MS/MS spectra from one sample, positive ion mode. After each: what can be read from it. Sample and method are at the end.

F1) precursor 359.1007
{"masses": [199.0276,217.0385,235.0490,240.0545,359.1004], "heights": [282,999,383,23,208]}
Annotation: Unassigned. RT 1.8 min.

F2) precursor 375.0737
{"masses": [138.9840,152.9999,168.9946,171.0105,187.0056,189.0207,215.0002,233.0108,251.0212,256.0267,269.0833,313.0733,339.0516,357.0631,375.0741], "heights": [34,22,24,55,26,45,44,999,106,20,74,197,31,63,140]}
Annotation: No confident match or formula. RT 1.9 min.

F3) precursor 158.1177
{"masses": [79.0544,81.0701,95.0856,96.0809,97.0073,97.0649,97.1012,105.0699,106.9919,112.1121,122.0964,123.0804,125.0024,140.1070,158.1176], "heights": [46,105,999,22,21,46,485,48,27,142,156,187,48,921,347], "label": ["C6H7+ (loss of C2H9NO2)","C6H9+ (loss of C2H7NO2)","C7H11+ (loss of CH5NO2)","C6H10N+ (loss of C2H6O2)","","C6H9O+ (loss of C2H7NO)","C7H13+ (loss of CH3NO2)","C8H9+ (loss of 2 H2O + NH3)","","C7H14N+ (loss of CH2O2)","C8H12N+ (loss of 2 H2O)","","","C8H14NO+ (loss of H2O)","C8H16NO2+ precursor"]}
Annotation: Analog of Aminocaproic acid (NCCCCCC(=O)O); mass difference +26.0157, +C2H2. Formula C8H15NO2, [M+H]+. The formula is firmer than the structure. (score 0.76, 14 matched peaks). RT 1.9 min.

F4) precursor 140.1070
{"masses": [79.0544,80.0496,80.9453,81.0700,84.0809,93.0698,94.0651,95.0492,95.0855,96.0809,97.0647,97.1012,105.0699,112.1120,116.9656,122.0600,122.0963,123.0803,125.0232,140.1069], "heights": [79,34,16,73,16,28,36,15,675,32,67,260,66,77,95,59,135,129,36,999], "label": ["C6H7+ (loss of C2H7NO)","C5H6N+ (loss of C3H8O)","","C6H9+ (loss of C2H5NO)","","C7H9+ (loss of CH5NO)","C6H8N+ (loss of C2H6O)","","C7H11+ (loss of CH3NO)","C6H10N+ (loss of C2H4O)","C6H9O+ (loss of C2H5N)","C7H13+ (loss of HNCO)","C8H9+ (loss of H2O + NH3)","C7H14N+ (loss of CO)","","","C8H12N+ (loss of H2O)","","","C8H14NO+ precursor"]}
Annotation: The ion is C8H14NO+. RT 1.9 min.

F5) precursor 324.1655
{"masses": [79.0545,81.0337,83.0492,86.0601,87.0442,97.0647,99.0440,109.0649,111.0441,111.0806,125.0596,129.0545,143.0702,161.0812,270.1863,271.1176,288.1950,289.1282,306.1344,306.1701,306.2068,307.1385], "heights": [86,144,175,187,226,111,91,66,501,70,209,290,999,302,147,280,208,590,432,112,141,62], "label": ["C6H7+","C5H5O+","C5H7O+","","C4H7O2+","C6H9O+","C5H7O2+","C7H9O+","C6H7O2+","C7H11O+","C7H9O2+ (loss of C6H17NO6)","C6H9O3+ (loss of C7H17NO5)","C7H11O3+ (loss of C6H15NO5)","C7H13O4+ (loss of C6H13NO4)","","C13H19O6+ (loss of 2 H2O + NH3)","","C13H21O7+ (loss of H2O + NH3)","","","",""]}
Annotation: C13H26NO8+; most likely C13H22O8 as [M+NH4]+. No structure assigned. RT 2.0 min.

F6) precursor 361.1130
{"masses": [81.0337,85.0286,87.0442,99.0442,123.0440,123.0801,135.0436,139.0839,147.0439,151.0751,155.0705,163.0390,165.0543,169.0870,174.1485,181.0495,191.0338,196.0943,209.0443,215.0888,233.0106,237.0052], "heights": [73,57,65,48,488,102,72,337,181,75,64,296,81,60,55,999,451,88,290,155,196,57], "label": ["C5H5O+","C4H5O2+","C4H7O2+","C5H7O2+","C7H7O2+","","C8H7O2+","","C9H7O2+","C9H11O2+","C8H11O3+","C9H7O3+ (loss of C6H14O7)","C9H9O3+ (loss of C6H12O7)","","","C9H9O4+ (loss of C6H12O6)","C10H7O4+ (loss of C5H14O6)","","C10H9O5+ (loss of C5H12O5)","","",""]}
Annotation: The ion is C15H21O10+. Another ion of the same compound would help confirm this. RT 2.0 min.

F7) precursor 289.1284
{"masses": [79.0545,81.0337,83.0493,85.0285,97.0648,99.0441,111.0441,115.0754,125.0598,129.0546,143.0704,161.0809,214.1432,253.1067,271.1176,289.1281], "heights": [114,178,370,209,195,100,325,77,321,582,999,189,23,23,129,145], "label": ["C6H7+","C5H5O+","C5H7O+","C4H5O2+","C6H9O+ (loss of C7H12O6)","C5H7O2+ (loss of C8H14O5)","C6H7O2+ (loss of C7H14O5)","C6H11O2+ (loss of C7H10O5)","C7H9O2+ (loss of C6H12O5)","C6H9O3+ (loss of C7H12O4)","C7H11O3+ (loss of C6H10O4)","C7H13O4+ (loss of C6H8O3)","","","C13H19O6+ (loss of H2O)","C13H21O7+ precursor"]}
Annotation: The ion is C13H21O7+. RT 2.1 min.

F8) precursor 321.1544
{"masses": [81.0336,83.0492,83.0856,85.0285,87.0442,93.0700,95.0855,97.0648,99.0440,111.0440,111.0804,121.0646,129.0545,129.0909,139.0752,147.0651,157.0859,175.0964,229.1066,285.1332,303.1436], "heights": [201,324,999,86,28,40,33,21,80,454,474,24,387,90,75,23,209,560,33,184,86], "label": ["C5H5O+","C5H7O+","C6H11+","C4H5O2+","","C7H9+","","","C5H7O2+","C6H7O2+","C7H11O+","","C6H9O3+ (loss of C8H16O5)","C7H13O2+ (loss of C7H12O6)","C8H11O2+ (loss of C6H14O6)","","C8H13O3+ (loss of C6H12O5)","C8H15O4+ (loss of C6H10O4)","","C14H21O6+ (loss of 2 H2O)","C14H23O7+ (loss of H2O)"]}
Annotation: C14H25O8+; most likely C14H24O8 as [M+H]+. No structure assigned. Class: Hydroxy acids and derivatives. RT 2.3 min.

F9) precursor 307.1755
{"masses": [79.0544,81.0336,81.0699,83.0492,83.0856,85.0285,87.0444,97.0650,97.1012,99.0440,107.0855,109.0651,111.0440,125.0960,129.0544,143.0708,143.1065,147.0659,164.1074,165.0764,289.1611,307.1758], "heights": [479,352,217,503,349,209,103,95,999,250,425,86,377,880,536,235,272,128,82,102,143,94], "label": ["C6H7+","C5H5O+","C6H9+","C5H7O+","C6H11+","C4H5O2+","C4H7O2+","C6H9O+","C7H13+","C5H7O2+","C8H11+","C7H9O+ (loss of C7H18O6)","C6H7O2+ (loss of C8H20O5)","","C6H9O3+ (loss of C8H18O4)","C7H11O3+ (loss of C7H16O4)","C8H15O2+ (loss of C6H12O5)","C6H11O4+ (loss of C8H16O3)","","C6H13O5+ (loss of C8H14O2)","","C14H27O7+ precursor"]}
Annotation: Tentative composition C14H27O7+. RT 2.3 min.

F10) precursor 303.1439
{"masses": [81.0336,83.0492,83.0856,85.0283,93.0700,95.0854,97.0648,99.0440,111.0440,111.0804,121.0643,123.0439,129.0545,129.0908,139.0750,151.0389,157.0860,158.1176,175.0964,231.1199,285.1330,303.1425], "heights": [291,485,999,120,83,86,46,122,633,522,67,59,790,100,129,134,264,90,731,123,288,737], "label": ["C5H5O+","C5H7O+","C6H11+","C4H5O2+","C7H9+","C7H11+","C6H9O+","C5H7O2+","C6H7O2+ (loss of C8H16O5)","C7H11O+ (loss of C7H12O6)","C8H9O+ (loss of C6H14O6)","C7H7O2+ (loss of C7H16O5)","C6H9O3+ (loss of C8H14O4)","C7H13O2+ (loss of C7H10O5)","C8H11O2+ (loss of C6H12O5)","C8H7O3+ (loss of C6H16O4)","C8H13O3+ (loss of C6H10O4)","","C8H15O4+ (loss of C6H8O3)","","C14H21O6+ (loss of H2O)","C14H23O7+ precursor"]}
Annotation: C14H23O7+; most likely C14H22O7 as [M+H]+. No structure assigned. RT 2.4 min.
Possible structures for C14H22O7 [M+H]+ (probability): O=C(O)CCCCCCC(=O)OC1COC2C(O)COC12 (in silico), p=0.11; something else, p=0.89

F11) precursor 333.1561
{"masses": [79.0543,81.0336,81.0700,83.0493,85.0285,95.0855,97.0648,99.0441,105.0699,111.0440,123.0804,129.0546,141.0910,147.0652,151.0754,159.1016,167.0701,169.0859,173.0708,187.0965,287.1488,333.1520], "heights": [47,123,86,256,129,999,39,87,54,141,325,524,327,31,134,752,48,35,81,77,106,92], "label": ["C6H7+","C5H5O+","C6H9+","C5H7O+","C4H5O2+","C7H11+","","C5H7O2+","C8H9+","C6H7O2+","","C6H9O3+","C8H13O2+ (loss of C8H8N4O2)","","C9H11O2+ (loss of C7H10N4O2)","C8H15O3+ (loss of C8H6N4O)","C9H11O3+ (loss of C7H10N4O)","","C10H9N2O+ (loss of C6H12N2O3)","C9H15O4+ (loss of C7H6N4)","","C16H21N4O4+ precursor"]}
Annotation: Tentative composition C16H21N4O4+. RT 2.4 min.

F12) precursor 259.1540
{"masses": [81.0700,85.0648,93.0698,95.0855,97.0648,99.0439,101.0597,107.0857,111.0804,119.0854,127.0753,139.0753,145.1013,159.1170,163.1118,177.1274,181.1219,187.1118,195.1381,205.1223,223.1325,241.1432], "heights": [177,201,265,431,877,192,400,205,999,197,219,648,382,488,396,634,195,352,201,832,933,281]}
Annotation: Not annotated. RT 2.5 min.

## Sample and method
Organism listed for the study: Homo sapiens
Mass spectrometer: Q Exactive
Sample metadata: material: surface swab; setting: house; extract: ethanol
Data set: Homechem LCMS data
MassIVE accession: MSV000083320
